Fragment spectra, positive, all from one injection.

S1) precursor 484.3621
  (81.0701,4) <C6H9+>
  (95.0857,17) <C7H11+>
  (107.0858,9) <C8H11+>
  (109.1016,14) <C8H13+>
  (119.0854,5) <C9H11+>
  (121.1021,4) <C9H13+>
  (127.1115,4)
  (131.0860,4) <C10H11+>
  (133.1009,7) <C10H13+>
  (145.1012,7) <C11H13+>
  (147.1174,6) <C11H15+>
  (159.1174,14) <C12H15+>
  (161.1331,5) <C12H17+>
  (165.1280,4)
  (173.1326,6) <C13H17+>
  (215.1791,4) <C16H23+>
  (367.3005,7)
  (375.1410,4)
  (403.2480,4)
  (413.3052,100) <C27H41O3+ (loss of H9NO3)>
  (414.3093,18)
  (431.3180,27)
Interpretation: Level 3: related to the [M+NH4]+ ion of trihydroxycholestanoic acid, CC(CCCC(C)C1CCC2C3C(O)CC4CC(O)CCC4(C)C3CC(O)C12C)C(=O)O, with +O (+15.9949 Da). Ion C27H50NO6+, neutral C27H46O6. The scaffold is a hypothesis. Elutes at 4.5 min.

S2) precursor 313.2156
  (81.0702,10) <C6H9+>
  (85.0648,7) <C5H9O+>
  (95.0855,17) <C7H11+>
  (107.0858,9) <C8H11+>
  (109.1013,11) <C8H13+>
  (119.0857,77) <C9H11+>
  (131.0857,9) <C10H11+>
  (133.1013,53) <C10H13+>
  (145.1014,32) <C11H13+>
  (157.1016,38) <C12H13+>
  (159.1171,33) <C12H15+>
  (171.1170,73) <C13H15+>
  (173.1328,21) <C13H17+>
  (185.1328,31) <C14H17+>
  (187.1482,7) <C14H19+>
  (199.1480,25) <C15H19+>
  (211.1121,8) <C15H15O+>
  (213.1642,13) <C16H21+>
  (267.1749,18) <C19H23O+ (loss of C2H6O)>
  (277.1942,9) <C21H25+ (loss of 2 H2O)>
  (295.2049,11) <C21H27O+ (loss of H2O)>
  (313.2156,100) <precursor>
Interpretation: Ion formula probably C21H29O2+. Elutes at 4.5 min.

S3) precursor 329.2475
  (81.0700,24) <C6H9+>
  (93.0701,15) <C7H9+>
  (95.0856,18) <C7H11+>
  (105.0701,15) <C8H9+>
  (107.0857,21) <C8H11+>
  (109.1016,15) <C8H13+>
  (119.0856,18) <C9H11+>
  (121.1012,27) <C9H13+>
  (133.1013,20) <C10H13+>
  (135.1171,19) <C10H15+>
  (145.1014,25) <C11H13+>
  (147.1169,34) <C11H15+>
  (149.1328,19) <C11H17+>
  (159.1171,22) <C12H15+>
  (161.1328,53) <C12H17+>
  (173.1331,23) <C13H17+>
  (175.1486,25) <C13H19+>
  (193.1222,13) <C12H17O2+>
  (253.1949,22) <C19H25+ (loss of C3H8O2)>
  (255.2111,90) <C19H27+ (loss of C3H6O2)>
  (311.2369,34) <C22H31O+ (loss of H2O)>
  (329.2469,100) <precursor>
Interpretation: The ion is C22H33O2+. Class: Steroids and steroid derivatives. Elutes at 4.5 min.

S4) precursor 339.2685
  (81.0702,11) <C6H9+>
  (85.0650,13) <C5H9O+>
  (91.0546,8) <C7H7+>
  (93.0702,10) <C7H9+>
  (95.0857,13) <C7H11+>
  (105.0701,13) <C8H9+>
  (107.0857,31) <C8H11+>
  (109.1013,12) <C8H13+>
  (119.0856,11) <C9H11+>
  (131.0858,9) <C10H11+>
  (133.1012,11) <C10H13+>
  (143.0857,10) <C11H11+>
  (157.1012,23) <C12H13+>
  (159.1171,38) <C12H15+>
  (169.1008,9) <C13H13+>
  (171.1172,12) <C13H15+>
  (197.1327,13) <C15H17+>
  (211.1489,8) <C16H19+>
  (239.1814,9)
  (252.1884,9) <C19H24+•>
  (320.2465,22)
  (339.2683,100) <precursor>
Interpretation: The ion is C24H35O+. Elutes at 4.5 min.

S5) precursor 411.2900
  (81.0701,29) <C6H9+>
  (93.0701,26) <C7H9+>
  (95.0857,38) <C7H11+>
  (107.0855,29) <C8H11+>
  (109.1012,12) <C8H13+>
  (119.0855,22) <C9H11+>
  (121.1013,14) <C9H13+>
  (133.1010,13) <C10H13+>
  (145.1012,32) <C11H13+>
  (157.1017,32) <C12H13+>
  (159.1171,27) <C12H15+>
  (161.1332,14) <C12H17+>
  (169.1014,37) <C13H13+>
  (171.1177,13) <C13H15+>
  (173.1328,13) <C13H17+>
  (213.1636,13) <C16H21+>
  (251.1793,23) <C19H23+>
  (253.1937,23)
  (281.2259,56) <C21H29+>
  (371.1819,47)
  (393.2798,26) <C27H37O2+ (loss of H2O)>
  (411.2899,100) <precursor>
Interpretation: The ion is C27H39O3+. Class: Steroids and steroid derivatives. Elutes at 4.5 min.

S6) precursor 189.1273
  (68.9581,3)
  (91.0544,4) <C7H7+ (loss of C6H10O)>
  (97.1015,8) <C7H13+ (loss of C6H4O)>
  (105.0698,3) <C8H9+ (loss of C5H8O)>
  (119.0861,17) <C9H11+ (loss of C4H6O)>
  (125.0966,5) <C8H13O+ (loss of C5H4)>
  (129.0701,4) <C10H9+ (loss of C3H8O)>
  (133.1010,13) <C10H13+ (loss of C3H4O)>
  (143.0859,42) <C11H11+ (loss of C2H6O)>
  (147.0808,32) <C10H11O+ (loss of C3H6)>
  (147.1169,7) <C11H15+ (loss of C2H2O)>
  (152.0948,3)
  (156.0936,5) <C12H12+•>
  (162.0543,3)
  (171.1171,22) <C13H15+ (loss of H2O)>
  (189.1277,100) <precursor>
Interpretation: The ion is C13H17O+. Elutes at 4.4 min.

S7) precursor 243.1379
  (81.0701,4) <C6H9+>
  (95.0854,7) <C7H11+>
  (97.0650,5) <C6H9O+>
  (131.0860,5) <C10H11+>
  (133.1010,4) <C10H13+>
  (135.0798,9) <C9H11O+>
  (145.1017,12) <C11H13+ (loss of C5H6O2)>
  (159.0806,7) <C11H11O+ (loss of C5H8O)>
  (163.0755,14) <C10H11O2+ (loss of C6H8)>
  (171.1171,5) <C13H15+ (loss of C3H4O2)>
  (173.0961,12) <C12H13O+ (loss of C4H6O)>
  (183.1169,14) <C14H15+ (loss of C2H4O2)>
  (186.1028,4)
  (187.1121,13) <C13H15O+ (loss of C3H4O)>
  (197.1329,23) <C15H17+ (loss of CH2O2)>
  (199.1116,38) <C14H15O+ (loss of C2H4O)>
  (201.1275,6) <C14H17O+ (loss of C2H2O)>
  (210.1024,4)
  (215.1434,45) <C15H19O+ (loss of CO)>
  (225.1271,14) <C16H17O+ (loss of H2O)>
  (225.1636,7)
  (243.1381,100) <precursor>
Interpretation: The ion is C16H19O2+. Elutes at 4.3 min.

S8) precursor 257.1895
  (81.0706,11) <C6H9+>
  (95.0857,6) <C7H11+>
  (119.0857,9) <C9H11+>
  (133.1015,10) <C10H13+>
  (140.0686,23)
  (143.0855,9) <C11H11+>
  (145.1025,8)
  (147.1174,21) <C11H15+>
  (157.1015,7) <C12H13+>
  (159.1172,13) <C12H15+ (loss of C6H10O)>
  (169.1028,7)
  (171.1174,48) <C13H15+ (loss of C5H10O)>
  (173.1330,23) <C13H17+ (loss of C5H8O)>
  (183.1172,13) <C14H15+ (loss of C4H10O)>
  (199.1490,7) <C15H19+ (loss of C3H6O)>
  (211.1493,11) <C16H19+ (loss of C2H6O)>
  (213.1632,6) <C16H21+ (loss of C2H4O)>
  (214.1125,6)
  (223.1174,8)
  (229.1962,29) <C17H25+ (loss of CO)>
  (239.1800,19) <C18H23+ (loss of H2O)>
  (257.1912,100) <precursor>
Interpretation: The ion is C18H25O+. Elutes at 4.4 min.

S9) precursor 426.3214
  (81.0701,14) <C6H9+>
  (93.0701,7) <C7H9+>
  (95.0855,10) <C7H11+>
  (107.0857,11) <C8H11+>
  (109.1013,8) <C8H13+>
  (119.0857,8) <C9H11+>
  (121.1013,7) <C9H13+>
  (133.1010,8) <C10H13+>
  (135.1171,7) <C10H15+>
  (145.1013,7) <C11H13+>
  (147.1175,8) <C11H15+>
  (159.1171,19) <C12H15+>
  (161.1328,18) <C12H17+>
  (173.1337,7)
  (185.1326,8) <C14H17+>
  (213.1636,7) <C16H21+>
  (301.2168,10)
  (313.2158,9) <C21H29O2+>
  (337.2542,8) <C24H33O+ (loss of H11NO4)>
  (355.2637,100) <C24H35O2+ (loss of H9NO3)>
  (356.2664,12)
  (373.2741,41) <C24H37O3+ (loss of 2 H2O + NH3)>
Interpretation: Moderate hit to cholic acid, CC(CCC(=O)O)C1CCC2C3C(O)CC4CC(O)CCC4(C)C3CC(O)C12C; C24H40O5 as [M+NH4]+. The formula is firmer than the structure. Elutes at 4.3 min.

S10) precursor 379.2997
  (69.0702,10) <C5H9+>
  (81.0701,15) <C6H9+>
  (95.0856,12) <C7H11+>
  (107.0855,13) <C8H11+>
  (109.1014,25) <C8H13+>
  (121.1014,10) <C9H13+>
  (143.0855,12) <C11H11+>
  (145.1014,17) <C11H13+>
  (157.1012,10) <C12H13+>
  (159.1170,12) <C12H15+>
  (169.1015,12) <C13H13+>
  (171.1166,14) <C13H15+>
  (183.1170,9) <C14H15+>
  (185.1322,11) <C14H17+>
  (197.1323,11) <C15H17+>
  (211.1480,10) <C16H19+>
  (251.1789,11) <C19H23+>
  (253.1955,17) <C19H25+>
  (297.2214,10) <C21H29O+ (loss of C6H10)>
  (338.1802,10)
  (361.2879,14) <C27H37+ (loss of H2O)>
  (379.3002,100) <precursor>
Interpretation: The ion is C27H39O+. Elutes at 4.5 min.

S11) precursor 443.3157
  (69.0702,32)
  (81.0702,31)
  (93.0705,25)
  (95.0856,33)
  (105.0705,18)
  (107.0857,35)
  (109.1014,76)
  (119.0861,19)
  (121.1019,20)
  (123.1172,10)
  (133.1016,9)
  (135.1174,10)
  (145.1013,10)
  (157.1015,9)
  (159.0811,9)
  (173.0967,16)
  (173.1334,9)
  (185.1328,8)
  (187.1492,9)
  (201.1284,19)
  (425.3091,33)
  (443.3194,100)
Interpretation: Not annotated. Elutes at 4.3 min.

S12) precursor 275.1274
  (69.0703,2) <C5H9+>
  (81.0701,4) <C6H9+>
  (93.0700,2) <C7H9+>
  (95.0493,2) <C6H7O+>
  (95.0856,11) <C7H11+>
  (105.0702,4) <C8H9+>
  (107.0857,3) <C8H11+>
  (109.1013,3) <C8H13+>
  (119.0858,2) <C9H11+>
  (121.1012,7) <C9H13+>
  (133.0650,12) <C9H9O+>
  (133.1014,3) <C10H13+>
  (149.0598,2) <C9H9O2+>
  (151.0756,9) <C9H11O2+>
  (159.1172,3) <C12H15+>
  (161.0601,4) <C10H9O2+>
  (162.0681,7) <C10H10O2+•>
  (173.1332,4) <C13H17+>
  (179.0704,9) <C10H11O3+ (loss of C6H8O)>
  (229.1951,7)
  (257.1171,4) <C16H17O3+ (loss of H2O)>
  (275.1280,100) <precursor>
Interpretation: The ion is C16H19O4+. Elutes at 4.5 min.

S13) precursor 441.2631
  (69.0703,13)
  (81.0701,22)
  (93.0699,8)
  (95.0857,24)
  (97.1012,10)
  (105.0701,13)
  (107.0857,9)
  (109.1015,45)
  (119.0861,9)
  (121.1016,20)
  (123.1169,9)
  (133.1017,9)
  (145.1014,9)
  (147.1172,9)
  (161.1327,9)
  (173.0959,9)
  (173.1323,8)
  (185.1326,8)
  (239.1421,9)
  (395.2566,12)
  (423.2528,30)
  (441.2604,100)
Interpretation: Unassigned. Elutes at 4.5 min.

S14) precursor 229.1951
  (81.0701,16) <C6H9+>
  (93.0697,3) <C7H9+>
  (95.0857,19) <C7H11+>
  (97.1013,7) <C7H13+>
  (105.0703,9) <C8H9+>
  (107.0855,3) <C8H11+>
  (109.1015,14) <C8H13+>
  (119.0857,11) <C9H11+>
  (121.1012,7) <C9H13+>
  (133.1017,16) <C10H13+ (loss of C7H12)>
  (135.1173,3) <C10H15+ (loss of C7H10)>
  (145.1014,3) <C11H13+ (loss of C6H12)>
  (147.1171,31) <C11H15+ (loss of C6H10)>
  (149.1328,4) <C11H17+ (loss of C6H8)>
  (159.1173,21) <C12H15+ (loss of C5H10)>
  (171.1167,3) <C13H15+ (loss of C4H10)>
  (173.1325,23) <C13H17+ (loss of C4H8)>
  (183.1171,3)
  (201.1264,2)
  (211.1117,10)
  (211.1496,3)
  (229.1954,100) <precursor>
Interpretation: The ion is C17H25+. Elutes at 4.4 min.

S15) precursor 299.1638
  (81.0704,10) <C6H9+>
  (95.0858,14) <C7H11+>
  (107.0856,24) <C8H11+>
  (109.1013,16) <C8H13+>
  (121.1017,12) <C9H13+>
  (131.0856,44) <C10H11+>
  (133.1019,14) <C10H13+>
  (143.0863,10) <C11H11+>
  (145.1015,34) <C11H13+>
  (147.1177,12) <C11H15+>
  (155.0856,100) <C12H11+>
  (157.1020,13) <C12H13+>
  (159.1175,9) <C12H15+>
  (171.1171,37) <C13H15+>
  (197.1326,19) <C15H17+>
  (209.1331,11) <C16H17+ (loss of C3H6O3)>
  (210.1372,9)
  (211.1487,31) <C16H19+ (loss of C3H4O3)>
  (252.1854,10)
  (253.1598,53) <C18H21O+ (loss of CH2O2)>
  (253.1958,37)
  (299.1652,64) <precursor>
Interpretation: The ion is C19H23O3+. Elutes at 4.4 min.

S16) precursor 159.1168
  (57.0339,1)
  (67.0547,2) <C5H7+ (loss of C7H8)>
  (79.0545,1) <C6H7+ (loss of C6H8)>
  (81.0701,1) <C6H9+ (loss of C6H6)>
  (91.0544,2) <C7H7+ (loss of C5H8)>
  (93.0698,1) <C7H9+ (loss of C5H6)>
  (105.0700,5) <C8H9+ (loss of C4H6)>
  (115.0545,1)
  (117.0700,9) <C9H9+ (loss of C3H6)>
  (117.9595,1)
  (119.0857,3) <C9H11+ (loss of C3H4)>
  (129.0702,2) <C10H9+ (loss of C2H6)>
  (130.0783,2) <C10H10+•>
  (131.0857,16) <C10H11+ (loss of C2H4)>
  (132.0887,1)
  (143.0845,1)
  (144.0936,10) <C11H12+•>
  (145.0971,1)
  (157.1014,2)
  (159.1171,100) <precursor>
Interpretation: The ion is C12H15+. Elutes at 4.5 min.

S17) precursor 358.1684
  (99.0442,9) <C5H7O2+>
  (133.1014,2)
  (148.0883,4)
  (199.1117,5) <C14H15O+>
  (215.1434,6) <C15H19O+>
  (225.1279,2)
  (227.0740,21) <C11H15O3S+>
  (243.1382,75) <C16H19O2+>
  (244.1417,6)
  (261.1486,100) <C16H21O3+ (loss of CH7NO2S)>
  (262.1521,8)
  (323.1312,4) <C17H23O4S+ (loss of H2O + NH3)>
  (341.1422,31) <C17H25O5S+ (loss of NH3)>
  (342.1452,3)
Interpretation: The ion is C17H28NO5S+. Elutes at 4.4 min.

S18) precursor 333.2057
  (81.0702,31) <C6H9+>
  (93.0701,22) <C7H9+>
  (95.0857,34) <C7H11+>
  (105.0700,27) <C8H9+>
  (107.0856,42) <C8H11+>
  (109.1013,49) <C8H13+>
  (119.0855,25) <C9H11+>
  (121.1013,31) <C9H13+>
  (133.1013,31) <C10H13+>
  (145.1016,24) <C11H13+>
  (147.1170,76) <C11H15+>
  (159.1170,31) <C12H15+>
  (161.1328,20) <C12H17+>
  (243.1745,31) <C17H23O+ (loss of C3H6O3)>
  (251.1793,20) <C19H23+ (loss of CH6O4)>
  (269.1901,96) <C19H25O+ (loss of CH2O2 + H2O)>
  (287.2007,50) <C19H27O2+ (loss of CH2O2)>
  (289.1799,29) <C18H25O3+ (loss of C2H4O)>
  (297.2221,36)
  (315.1966,70) <C20H27O3+ (loss of H2O)>
  (315.2337,48)
  (333.2076,100) <precursor>
Interpretation: C20H29O4+; most likely C20H28O4 as [M+H]+. No structure assigned. Elutes at 4.5 min.

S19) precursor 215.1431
  (55.9683,3)
  (57.0340,5) <C3H5O+>
  (67.0546,12) <C5H7+>
  (74.0970,3)
  (81.0241,3)
  (81.0701,19) <C6H9+>
  (95.0858,4) <C7H11+>
  (105.0699,3) <C8H9+>
  (107.0856,5) <C8H11+>
  (119.0861,4) <C9H11+ (loss of C6H8O)>
  (131.0851,6) <C10H11+ (loss of C5H8O)>
  (133.1017,3) <C10H13+ (loss of C5H6O)>
  (145.1013,11) <C11H13+ (loss of C4H6O)>
  (157.0263,3)
  (159.0809,13) <C11H11O+ (loss of C4H8)>
  (159.1171,13) <C12H15+ (loss of C3H4O)>
  (173.0961,13) <C12H13O+ (loss of C3H6)>
  (173.1330,13) <C13H17+ (loss of C2H2O)>
  (187.1121,4) <C13H15O+ (loss of C2H4)>
  (187.1476,4) <C14H19+ (loss of CO)>
  (197.1326,11) <C15H17+ (loss of H2O)>
  (215.1435,100) <precursor>
Interpretation: The ion is C15H19O+. Elutes at 4.3 min.

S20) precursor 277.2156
  (67.0546,27) <C5H7+>
  (69.0702,12) <C5H9+>
  (71.0860,9) <C5H11+>
  (79.0546,23) <C6H7+>
  (81.0701,27) <C6H9+>
  (83.0858,11) <C6H11+>
  (91.0546,10) <C7H7+>
  (93.0701,39) <C7H9+>
  (95.0856,31) <C7H11+>
  (105.0699,28) <C8H9+>
  (107.0858,45) <C8H11+>
  (109.0648,12) <C7H9O+>
  (119.0854,10) <C9H11+>
  (121.1013,30) <C9H13+>
  (133.1010,12) <C10H13+>
  (135.1170,20) <C10H15+>
  (147.1171,13) <C11H15+>
  (149.1324,23) <C11H17+>
  (161.1337,11)
  (213.1635,11) <C16H21+ (loss of C2H8O2)>
  (231.1743,10) <C16H23O+ (loss of C2H6O)>
  (277.2155,100) <precursor>
Interpretation: The ion is C18H29O2+. Elutes at 4.3 min.

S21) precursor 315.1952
  (69.0702,3)
  (81.0701,3)
  (95.0856,5) <C7H11+>
  (145.1012,4)
  (149.0962,3)
  (157.1013,4) <C12H13+>
  (169.1012,3)
  (175.1119,12) <C12H15O+>
  (181.1013,4)
  (183.1169,5) <C14H15+>
  (189.1273,7) <C13H17O+>
  (195.1169,30) <C15H15+>
  (209.1327,7) <C16H17+>
  (213.1275,8) <C15H17O+>
  (223.1482,5) <C17H19+ (loss of C3H8O3)>
  (251.1795,58) <C19H23+ (loss of CH2O2 + H2O)>
  (252.1828,7)
  (269.1900,100) <C19H25O+ (loss of CH2O2)>
  (270.1933,12)
  (279.1743,4) <C20H23O+ (loss of 2 H2O)>
  (297.1847,11) <C20H25O2+ (loss of H2O)>
  (315.1959,17) <precursor>
Interpretation: The ion is C20H27O3+. Class: Prenol lipids. Elutes at 4.4 min.

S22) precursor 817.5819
  (81.0704,11) <C6H9+>
  (133.1021,3)
  (135.1173,8) <C10H15+>
  (145.1014,2)
  (159.1170,4)
  (161.1330,3)
  (193.1226,2)
  (199.1490,2)
  (213.1634,3)
  (227.1806,3)
  (245.1545,2)
  (273.1846,3)
  (309.2594,3)
  (319.2426,9) <C24H31+>
  (327.2719,2)
  (337.2519,15) <C24H33O+>
  (355.2637,100) <C24H35O2+>
  (356.2655,13)
  (373.2737,51) <C24H37O3+>
  (391.2844,3)
  (492.9907,2)
Interpretation: The ion is C48H81O10+. Class: Steroids and steroid derivatives. Elutes at 4.4 min.
Candidates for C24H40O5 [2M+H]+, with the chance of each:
  30% cholic acid, CC(CCC(=O)O)C1CCC2C3C(O)CC4CC(O)CCC4(C)C3CC(O)C12C
  70% not listed

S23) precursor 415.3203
  (81.0701,51) <C6H9+>
  (93.0700,36) <C7H9+>
  (95.0857,59) <C7H11+>
  (105.0700,46) <C8H9+>
  (107.0857,67) <C8H11+>
  (109.1013,71) <C8H13+>
  (119.0856,37) <C9H11+>
  (121.1011,44) <C9H13+>
  (123.1171,25) <C9H15+>
  (133.1016,48) <C10H13+>
  (135.1172,31) <C10H15+>
  (145.1015,51) <C11H13+>
  (147.1167,41) <C11H15+>
  (159.1171,55) <C12H15+>
  (161.1324,37) <C12H17+>
  (173.1326,32) <C13H17+>
  (185.1328,26) <C14H17+>
  (199.1484,24) <C15H19+>
  (355.3009,38)
  (379.3009,67) <C27H39O+ (loss of 2 H2O)>
  (397.3112,100) <C27H41O2+ (loss of H2O)>
  (415.3260,74) <precursor>
Interpretation: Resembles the [M+H-H2O]+ spectrum of cholestan-6-oxo-3,5-diol (LMST01010126) (CC(C)CCCC(C)C1CCC2C3CC(=O)C4(O)CC(O)CCC4(C)C3CCC12C, m/z 401.3414); the precursor differs by +O -H2. That gives C27H43O3+. The formula is firmer than the structure. Elutes at 4.4 min.

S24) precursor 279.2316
  (67.0547,64) <C5H7+>
  (79.0547,12) <C6H7+>
  (81.0701,100) <C6H9+>
  (85.1013,14) <C6H13+>
  (93.0701,21) <C7H9+>
  (95.0857,96) <C7H11+>
  (107.0856,15) <C8H11+>
  (109.1013,43) <C8H13+>
  (113.0962,18) <C7H13O+>
  (119.0856,13) <C9H11+>
  (121.1014,24) <C9H13+>
  (123.1171,28) <C9H15+>
  (131.0857,14) <C10H11+>
  (133.1015,21) <C10H13+>
  (135.1169,18) <C10H15+>
  (137.1328,21) <C10H17+>
  (147.1168,13) <C11H15+>
  (149.1328,14) <C11H17+>
  (173.1329,16)
  (237.1284,11)
  (261.2215,11) <C18H29O+ (loss of H2O)>
  (279.2324,76) <precursor>
Interpretation: The ion is C18H31O2+. Class: Fatty Acyls. Elutes at 4.5 min.

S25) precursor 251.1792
  (95.0857,3) <C7H11+>
  (105.0700,2)
  (167.0858,21) <C13H11+ (loss of C6H12)>
  (169.1009,3) <C13H13+ (loss of C6H10)>
  (180.0931,1)
  (181.1012,8) <C14H13+ (loss of C5H10)>
  (193.1018,1)
  (195.1170,10) <C15H15+ (loss of C4H8)>
  (208.1250,8) <C16H16+•>
  (209.1328,63) <C16H17+ (loss of C3H6)>
  (210.1362,6)
  (251.1799,100) <precursor>
Interpretation: The ion is C19H23+. Elutes at 4.5 min.

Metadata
Organism or sample type: Rattus norvegicus
Acquired on: Q Exactive
Preparation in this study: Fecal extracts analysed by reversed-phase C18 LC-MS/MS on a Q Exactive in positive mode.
Treatment: prebiotic diet
Material: feces
Setting: normal light-dark cycle
Title: ONR Primary - Rat - fecal
MassIVE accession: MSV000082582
